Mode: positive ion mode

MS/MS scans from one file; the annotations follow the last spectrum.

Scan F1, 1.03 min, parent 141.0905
# TALL [over 50%]
97.065 [C6H9O+]; 141.091 [precursor]
# MEDIUM [15 to 50%]
113.095 [C7H13O+]; 117.041; 123.080 [C8H11O+]; 126.045
# SHORT [up to 15%]
83.048 [C5H7O+]; 85.025; 94.064; 95.086; 96.089; 97.101 [C7H13+]; 99.077; 108.019; 109.031; 111.040; 112.076; 118.048; 119.038; 122.057; 124.042; 129.052
Scan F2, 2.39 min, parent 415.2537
# TALL [over 50%]
89.059 [C4H9O2+ from *CCOCCO]; 133.086 [C6H13O3+ from *CCOCCOCCO]; 177.112 [C8H17O4+ from *CCOCCOCCOCCO]; 415.254 [precursor]
# SHORT [up to 15%]
87.044 [C4H7O2+]; 107.071 [C4H11O3+ from *OCCOCCO]; 134.088; 178.117; 221.137 [C10H21O5+ from *CCOCCOCCOCCOCCO]; 239.149 [C10H23O6+ from *OCCOCCOCCOCCOCCO]; 265.164 [C12H25O6+ from *CCOCCOCCOCCOCCOCCO]; 327.199 [C14H31O8+ from *OCCOCCOCCOCCOCCOCCOCCO]; 371.228 [C16H35O9+]
Scan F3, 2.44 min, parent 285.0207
# TALL [over 50%]
156.011 [C6H6NO2S+]
# MEDIUM [15 to 50%]
108.044 [C6H6NO+]; 285.020 [precursor]
# SHORT [up to 15%]
92.049 [C6H6N+]; 157.015; 283.150
Scan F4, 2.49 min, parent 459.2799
# TALL [over 50%]
89.059 [C4H9O2+ from *CCOCCO]; 133.086 [C6H13O3+ from *CCOCCOCCO]; 177.113 [C8H17O4+ from *CCOCCOCCOCCO]; 459.279
# MEDIUM [15 to 50%]
265.165 [C12H25O6+ from *CCOCCOCCOCCOCCOCCO]
# SHORT [up to 15%]
85.028 [C4H5O2+]; 90.063; 103.037; 117.091 [C6H13O2+]; 131.067; 134.088; 175.096 [C8H15O4+]; 178.120; 191.069 [C11H11O3+]; 221.139; 226.077; 239.034; 257.140; 267.159; 283.176 [C12H27O7+ from *OCCOCCOCCOCCOCCOCCO]; 309.191 [C14H29O7+ from *CCOCCOCCOCCOCCOCCOCCO]; 371.224
Scan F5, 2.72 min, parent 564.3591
# TALL [over 50%]
547.331 [C24H51O13+]; 564.359 [precursor]
# MEDIUM [15 to 50%]
89.059 [C4H9O2+ from *CCOCCO]; 133.086 [C6H13O3+ from *CCOCCOCCO]; 177.112 [C8H17O4+ from *CCOCCOCCOCCO]; 548.333
# SHORT [up to 15%]
87.043; 131.071 [C6H11O3+]; 134.088; 178.117; 221.141; 265.163; 267.159 [C15H23O4+]; 321.133; 323.142; 459.285; 503.308; 549.337
Scan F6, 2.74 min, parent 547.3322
# TALL [over 50%]
89.059 [C4H9O2+]; 133.086 [C6H13O3+]; 177.112 [C8H17O4+]; 547.333 [precursor]
# MEDIUM [15 to 50%]
221.139 [C10H21O5+]; 267.160 [C15H23O4+]
# SHORT [up to 15%]
107.070 [C4H11O3+]; 134.086; 175.096 [C8H15O4+]; 177.061; 181.045; 283.178; 285.132 [C14H21O6+]; 297.098 [C14H17O7+]; 305.135; 306.134; 307.143; 309.191 [C14H29O7+]; 319.109; 327.194; 415.261; 503.316
Scan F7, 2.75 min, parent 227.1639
# TALL [over 50%]
127.111 [C8H15O+]; 209.154 [C13H21O2+]
# MEDIUM [15 to 50%]
109.101 [C8H13+]; 123.080 [C8H11O+]; 149.133 [C11H17+]; 151.112 [C10H15O+]; 227.165 [precursor]
# SHORT [up to 15%]
85.065 [C5H9O+]; 97.063; 99.044 [C5H7O2+]; 111.080 [C7H11O+]; 123.117 [C9H15+]; 133.099; 135.077; 149.096 [C10H13O+]; 152.116; 167.142 [C11H19O+]; 169.123 [C10H17O2+]; 173.130; 191.145; 192.144; 210.157
Scan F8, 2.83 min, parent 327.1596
# TALL [over 50%]
137.059 [C8H9O2+]; 163.075 [C10H11O2+]; 327.159 [precursor]
# MEDIUM [15 to 50%]
133.064 [C9H9O+]; 295.133 [C19H19O3+]
# SHORT [up to 15%]
115.056; 121.063; 131.050; 134.067; 135.081 [C9H11O+]; 138.062; 145.064 [C10H9O+]; 151.075 [C9H11O2+]; 164.078; 171.081 [C12H11O+]; 175.074 [C11H11O2+]; 177.092; 203.106 [C13H15O2+]; 261.093; 296.140; 325.161; 325.196
Scan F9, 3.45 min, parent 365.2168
# TALL [over 50%]
215.128 [C11H19O4+]
# MEDIUM [15 to 50%]
216.133; 347.204 [C17H31O7+]; 363.176
# SHORT [up to 15%]
89.063; 99.043 [C5H7O2+]; 135.074; 163.113; 167.065; 183.073; 189.112 [C9H17O4+]; 197.115; 225.111; 249.115; 250.115; 259.154 [C13H23O5+]; 303.178; 307.156; 331.193; 337.170; 348.211; 363.228
Scan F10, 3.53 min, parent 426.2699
# TALL [over 50%]
215.127 [C11H19O4+]; 391.232 [C19H35O8+]
# MEDIUM [15 to 50%]
409.243 [C19H37O9+]
# SHORT [up to 15%]
89.059 [C4H9O2+]; 123.078; 124.082; 125.095; 131.084; 133.086 [C6H13O3+]; 140.091; 177.114; 203.100; 216.130; 259.155; 275.131; 303.185; 347.220; 381.200; 392.242; 411.252; 424.222; 426.275
Scan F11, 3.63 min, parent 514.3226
# TALL [over 50%]
215.128 [C11H19O4+]
# MEDIUM [15 to 50%]
479.285 [C23H43O10+]; 497.298; 514.321 [precursor]
# SHORT [up to 15%]
89.059 [C4H9O2+]; 125.098; 133.084; 173.116; 177.111 [C8H17O4+]; 197.120; 216.132; 259.159; 303.180; 347.203; 391.230; 480.294; 496.259; 497.252; 498.293; 511.270
Scan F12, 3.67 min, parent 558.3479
# TALL [over 50%]
215.128 [C11H19O4+]; 558.348 [precursor]
# MEDIUM [15 to 50%]
259.154 [C13H23O5+]; 523.315; 541.317
# SHORT [up to 15%]
89.059 [C4H9O2+]; 107.075; 125.095; 133.086 [C6H13O3+]; 197.117 [C11H17O3+]; 216.131; 245.048; 285.023; 285.170 [C15H25O5+]; 303.184; 479.285 [C23H43O10+]; 480.299; 504.346; 524.311; 542.315 [C24H48NO12+]; 555.250; 555.329
Scan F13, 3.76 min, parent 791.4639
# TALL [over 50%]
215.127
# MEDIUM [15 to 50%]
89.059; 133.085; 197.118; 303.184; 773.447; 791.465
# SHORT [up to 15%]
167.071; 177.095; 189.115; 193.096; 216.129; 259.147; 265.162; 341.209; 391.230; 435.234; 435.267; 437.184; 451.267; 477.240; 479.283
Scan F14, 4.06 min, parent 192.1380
# TALL [over 50%]
192.138 [precursor]
# MEDIUM [15 to 50%]
119.049 [C8H7O+]
# SHORT [up to 15%]
91.063; 100.078; 118.045; 120.050; 131.076; 147.119; 151.003; 153.059; 163.078; 175.153; 181.091
Scan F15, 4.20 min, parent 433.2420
# TALL [over 50%]
227.127 [C12H19O4+]; 245.139 [C12H21O5+]; 415.233 [C21H35O8+]
# MEDIUM [15 to 50%]
189.112 [C9H17O4+]; 397.224; 416.238
# SHORT [up to 15%]
97.101 [C7H13+]; 125.096 [C8H13O+]; 143.107; 171.101 [C9H15O3+]; 228.129; 229.133; 246.144; 398.224; 417.235
Scan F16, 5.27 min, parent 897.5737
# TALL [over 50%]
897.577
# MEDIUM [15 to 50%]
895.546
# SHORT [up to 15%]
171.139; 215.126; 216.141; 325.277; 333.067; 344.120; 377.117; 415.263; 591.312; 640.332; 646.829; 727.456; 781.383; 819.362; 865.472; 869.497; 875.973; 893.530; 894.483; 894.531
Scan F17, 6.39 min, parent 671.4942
# TALL [over 50%]
89.059 [C4H9O2+]; 133.086 [C6H13O3+]; 177.112 [C8H17O4+]; 671.493 [precursor]
# MEDIUM [15 to 50%]
221.136; 257.248 [C16H33O2+]; 301.274 [C18H37O3+]; 503.303 [C22H47O12+]
# SHORT [up to 15%]
85.100; 87.043; 99.117 [C7H15+]; 117.091 [C6H13O2+]; 127.145; 169.195 [C12H25+]; 178.116; 213.219; 265.165; 283.174 [C12H27O7+]; 302.272; 309.188; 353.214; 668.416
Scan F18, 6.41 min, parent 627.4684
# TALL [over 50%]
89.060 [C4H9O2+]; 133.085 [C6H13O3+]; 177.113; 627.465 [precursor]
# MEDIUM [15 to 50%]
85.101 [C6H13+]; 221.139 [C10H21O5+]; 257.248 [C16H33O2+]; 301.274 [C18H37O3+]; 459.279 [C20H43O11+]
# SHORT [up to 15%]
117.089; 169.194 [C12H25+]; 175.098; 178.114; 213.220 [C14H29O+]; 258.252; 302.275; 309.193; 415.248; 445.368; 460.285; 583.433; 624.032
Scan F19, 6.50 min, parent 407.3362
# TALL [over 50%]
89.060; 133.086; 239.149 [C10H23O6+]; 407.336 [precursor]
# MEDIUM [15 to 50%]
169.194 [C12H25+]; 177.112
# SHORT [up to 15%]
85.101 [C6H13+]; 91.076; 99.118; 127.146; 134.087; 151.095; 195.122 [C8H19O5+]; 213.221; 221.137; 240.152; 257.250; 301.276; 302.271; 303.230; 363.310; 405.287
Scan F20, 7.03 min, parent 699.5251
# TALL [over 50%]
89.059 [C4H9O2+]; 133.085 [C6H13O3+]; 699.528 [precursor]
# MEDIUM [15 to 50%]
177.113; 221.137 [C10H21O5+]; 285.278 [C18H37O2+]; 309.278 [C20H37O2+]; 329.308; 503.308 [C22H47O12+]
# SHORT [up to 15%]
85.101 [C6H13+]; 87.044 [C4H7O2+]; 87.080 [C5H11O+]; 113.132 [C8H17+]; 134.087; 169.193; 175.098; 222.138; 265.162; 283.258; 310.284; 397.240; 499.308 [C23H47O11+]

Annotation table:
F1 (141.0905): The ion is C8H13O2+.
Ranked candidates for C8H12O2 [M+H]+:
- Dimedone, CC1(C)CC(=O)CC(=O)C1: 16%
- none of these: 84%
F2 (415.2537): Nonaethylene glycol, C18H38O10, [M+H]+, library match (level 2). SMILES OCCOCCOCCOCCOCCOCCOCCOCCOCCO. Class: Organooxygen compounds.
F3 (285.0207): C10H9ClN4O2S, seen as [M+H]+. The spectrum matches Sulfachloropyridazine, Nc1ccc(S(=O)(=O)Nc2ccc(Cl)nn2)cc1 (MSI level 2). Could also be Sulfaclozine (Nc1ccc(S(=O)(=O)Nc2cncc(Cl)n2)cc1). Class: Benzene and substituted derivatives.
F4 (459.2799): C20H42O11, seen as [M+H]+; assigned to decaethylene glycol, OCCOCCOCCOCCOCCOCCOCCOCCOCCOCCO. Likely class: Organooxygen compounds.
Ranked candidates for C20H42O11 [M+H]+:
- decaethylene glycol, OCCOCCOCCOCCOCCOCCOCCOCCOCCOCCO: 91%
- none of these: 9%
F5 (564.3591): C24H50O13, seen as [M+NH4]+; assigned to dodecaethylene glycol, OCCOCCOCCOCCOCCOCCOCCOCCOCCOCCOCCOCCO. Likely class: Organooxygen compounds. Estimated probability 0.95.
Ranked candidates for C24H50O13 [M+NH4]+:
- dodecaethylene glycol, OCCOCCOCCOCCOCCOCCOCCOCCOCCOCCOCCOCCO: 95%
- none of these: 5%
F6 (547.3322): The ion is C24H51O13+. Likely class: Organooxygen compounds. Possibly an in-source product of F5.
F7 (227.1639): The ion is C13H23O3+.
F8 (327.1596): The ion is C20H23O4+. Estimated probability 1.00.
F9 (365.2168): The ion is C17H33O8+. Another ion of the same compound would help confirm this.
F10 (426.2699): Ion C19H40NO9+, likely [M+NH4]+ of C19H36O9; structure open.
Ranked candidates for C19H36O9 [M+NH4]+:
- O=C(O)CCCCCCCC(=O)OCCOCCOCCOCCOCCO (in silico): 19%
- none of these: 81%
F11 (514.3226): Ion C23H48NO11+, likely [M+NH4]+ of C23H44O11; structure open.
Ranked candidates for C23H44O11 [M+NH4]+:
- O=C(O)CCCCCCCC(=O)OCCOCCOCCOCCOCCOCCOCCO (in silico): 20%
- none of these: 80%
F12 (558.3479): Ion C25H52NO12+, likely [M+NH4]+ of C25H48O12; structure open.
Ranked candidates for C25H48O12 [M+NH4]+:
- O=C(O)CCCCCCCC(=O)OCCOCCOCCOCCOCCOCCOCCOCCO (in silico): 15%
- O=C(CCCCCCCC(=O)OCCOCCOCCOCCO)OCCOCCOCCOCCO (in silico): 6%
- none of these: 79%
F13 (791.4639): Unknown.
F14 (192.1380): The ion is C12H18NO+. Likely class: Benzene and substituted derivatives. Estimated probability 1.00.
F15 (433.2420): Best ion formula, uncertain: C21H37O9+.
F16 (897.5737): Not annotated.
F17 (671.4942): Ion C34H71O12+, likely [M+H]+ of C34H70O12; structure open. Likely class: Organooxygen compounds.
Ranked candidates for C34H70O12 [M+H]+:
- CCCCCCCCCCCCOCCOCCOCCOCCOCCOCCOCCOCCOCCOCCOCCO: 45%
- none of these: 55%
F18 (627.4684): Ion C32H67O11+, likely [M+H]+ of C32H66O11; structure open. Likely class: Organooxygen compounds. Estimated probability 0.96.
Ranked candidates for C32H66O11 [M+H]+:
- CCCCCCCCCCCCOCCOCCOCCOCCOCCOCCOCCOCCOCCOCCO: 46%
- none of these: 54%
F19 (407.3362): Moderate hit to Laureth-5, CCCCCCCCCCCCOCCOCCOCCOCCOCCO; C22H46O6 as [M+H]+. The formula is firmer than the structure. Branching and double-bond position are not determined by this spectrum. Belongs to Organooxygen compounds.
F20 (699.5251): Ion C36H75O12+, likely [M+H]+ of C36H74O12; structure open. Likely class: Organooxygen compounds. Estimated probability 0.91.
Ranked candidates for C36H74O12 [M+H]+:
- CCCCCCCCCCCCCCOCCOCCOCCOCCOCCOCCOCCOCCOCCOCCOCCO: 47%
- none of these: 53%
